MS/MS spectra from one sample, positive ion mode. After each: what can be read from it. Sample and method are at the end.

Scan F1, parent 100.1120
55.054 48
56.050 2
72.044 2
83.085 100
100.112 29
The ion is C6H14N+. (p = 1.00). RT = 1.3 min

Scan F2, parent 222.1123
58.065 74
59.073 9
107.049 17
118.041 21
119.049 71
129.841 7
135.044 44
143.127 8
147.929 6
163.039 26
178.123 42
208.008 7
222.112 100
The ion is C12H16NO3+. (p = 1.00). RT = 1.3 min

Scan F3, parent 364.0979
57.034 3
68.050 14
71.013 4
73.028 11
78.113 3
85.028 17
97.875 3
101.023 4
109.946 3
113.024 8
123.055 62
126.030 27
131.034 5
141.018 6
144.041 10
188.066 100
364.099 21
Fragment formulas: 188.066 C6H10N3O4+, 123.055 C6H7N2O+. Ion C12H18N3O10+, likely [M+H]+ of C12H17N3O10; structure open. (p = 0.99). RT = 1.3 min.
Ranked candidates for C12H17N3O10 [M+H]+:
  O=C(O)C1OC(OCCn2c([N+](=O)[O-])cnc2CO)C(O)C(O)C1O (47%)
  O=C(O)C1OC(OCc2ncc([N+](=O)[O-])n2CCO)C(O)C(O)C1O (in silico) (7%)
  something else (46%)

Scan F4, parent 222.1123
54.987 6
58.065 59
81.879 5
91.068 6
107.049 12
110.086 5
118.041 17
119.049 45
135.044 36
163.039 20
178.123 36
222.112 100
The ion is C12H16NO3+. (p = 1.00). RT = 1.2 min

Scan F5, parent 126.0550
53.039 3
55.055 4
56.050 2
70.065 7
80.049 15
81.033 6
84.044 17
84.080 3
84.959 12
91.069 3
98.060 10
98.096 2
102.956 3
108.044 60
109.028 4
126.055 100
Ion C6H8NO2+, likely [M+H]+ of C6H7NO2; structure open. (p = 0.93). RT = 1.2 min.
Ranked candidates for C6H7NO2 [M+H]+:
  4-Aminocatechol, Nc1ccc(O)c(O)c1 (13%)
  3-aminobenzene-1,2-diol, Nc1cccc(O)c1O (3%)
  4-aminobenzene-1,3-diol, Nc1ccc(O)cc1O (3%)
  something else (81%)

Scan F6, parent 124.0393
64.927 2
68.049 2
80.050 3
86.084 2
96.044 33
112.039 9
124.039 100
Main product ions: 96.044 C5H6NO+, 80.050 C5H6N+, 68.049 C4H6N+. The ion is C6H6NO2+. (p = 1.00). RT = 1.2 min

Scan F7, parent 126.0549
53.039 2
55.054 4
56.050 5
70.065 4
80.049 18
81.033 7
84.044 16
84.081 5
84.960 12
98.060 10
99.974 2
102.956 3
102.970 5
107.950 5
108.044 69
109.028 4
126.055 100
Peaks explained: 108.044 C6H6NO+, 98.060 C5H8NO+, 84.044 C4H6NO+, 81.033 C5H5O+, 80.049 C5H6N+, 56.050 C3H6N+. Ion C6H8NO2+, likely [M+H]+ of C6H7NO2; structure open. (p = 0.93). RT = 1.3 min.
Ranked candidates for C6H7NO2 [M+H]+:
  4-Aminocatechol, Nc1ccc(O)c(O)c1 (13%)
  3-aminobenzene-1,2-diol, Nc1cccc(O)c1O (3%)
  4-aminobenzene-1,3-diol, Nc1ccc(O)cc1O (3%)
  something else (81%)

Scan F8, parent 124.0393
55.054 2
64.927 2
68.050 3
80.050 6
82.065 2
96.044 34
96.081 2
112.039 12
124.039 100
Peaks explained: 96.044 C5H6NO+, 80.050 C5H6N+, 68.050 C4H6N+. The ion is C6H6NO2+. (p = 1.00). RT = 1.3 min

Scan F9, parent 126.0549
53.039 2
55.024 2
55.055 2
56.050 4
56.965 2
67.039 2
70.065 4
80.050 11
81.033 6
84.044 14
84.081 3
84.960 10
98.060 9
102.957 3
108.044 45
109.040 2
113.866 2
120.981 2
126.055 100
Ion C6H8NO2+, likely [M+H]+ of C6H7NO2; structure open. (p = 0.92). RT = 1.2 min.
Ranked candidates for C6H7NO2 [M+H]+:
  4-Aminocatechol, Nc1ccc(O)c(O)c1 (13%)
  3-aminobenzene-1,2-diol, Nc1cccc(O)c1O (3%)
  4-aminobenzene-1,3-diol, Nc1ccc(O)cc1O (3%)
  something else (81%)

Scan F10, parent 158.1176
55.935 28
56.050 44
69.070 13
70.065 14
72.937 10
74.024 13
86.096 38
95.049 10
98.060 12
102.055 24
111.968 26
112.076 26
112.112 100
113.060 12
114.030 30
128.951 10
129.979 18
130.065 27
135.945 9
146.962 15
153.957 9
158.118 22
The ion is C8H16NO2+. (p = 0.99). RT = 1.2 min

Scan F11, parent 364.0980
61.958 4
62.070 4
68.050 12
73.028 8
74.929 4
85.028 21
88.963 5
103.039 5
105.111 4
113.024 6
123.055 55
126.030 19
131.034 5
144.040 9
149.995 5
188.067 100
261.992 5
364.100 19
Assigned ions: 188.067 C6H10N3O4+, 123.055 C6H7N2O+, 85.028 C4H5O2+. Ion C12H18N3O10+, likely [M+H]+ of C12H17N3O10; structure open. (p = 0.98). RT = 1.2 min.
Ranked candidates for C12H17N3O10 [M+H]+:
  O=C(O)C1OC(OCCn2c([N+](=O)[O-])cnc2CO)C(O)C(O)C1O (47%)
  O=C(O)C1OC(OCc2ncc([N+](=O)[O-])n2CCO)C(O)C(O)C1O (in silico) (7%)
  something else (46%)

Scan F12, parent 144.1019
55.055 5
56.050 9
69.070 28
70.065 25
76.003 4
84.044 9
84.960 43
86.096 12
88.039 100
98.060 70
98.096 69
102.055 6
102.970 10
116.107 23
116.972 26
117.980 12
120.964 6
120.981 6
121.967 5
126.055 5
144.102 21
The ion is C7H14NO2+. (p = 0.99). RT = 1.2 min

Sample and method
Organism or sample type: Mus musculus
Acquired on: Q Exactive
Material: gallbladder
Extract: 70% methanol
Dataset: BAAT knockout mouse metabolome
Accession: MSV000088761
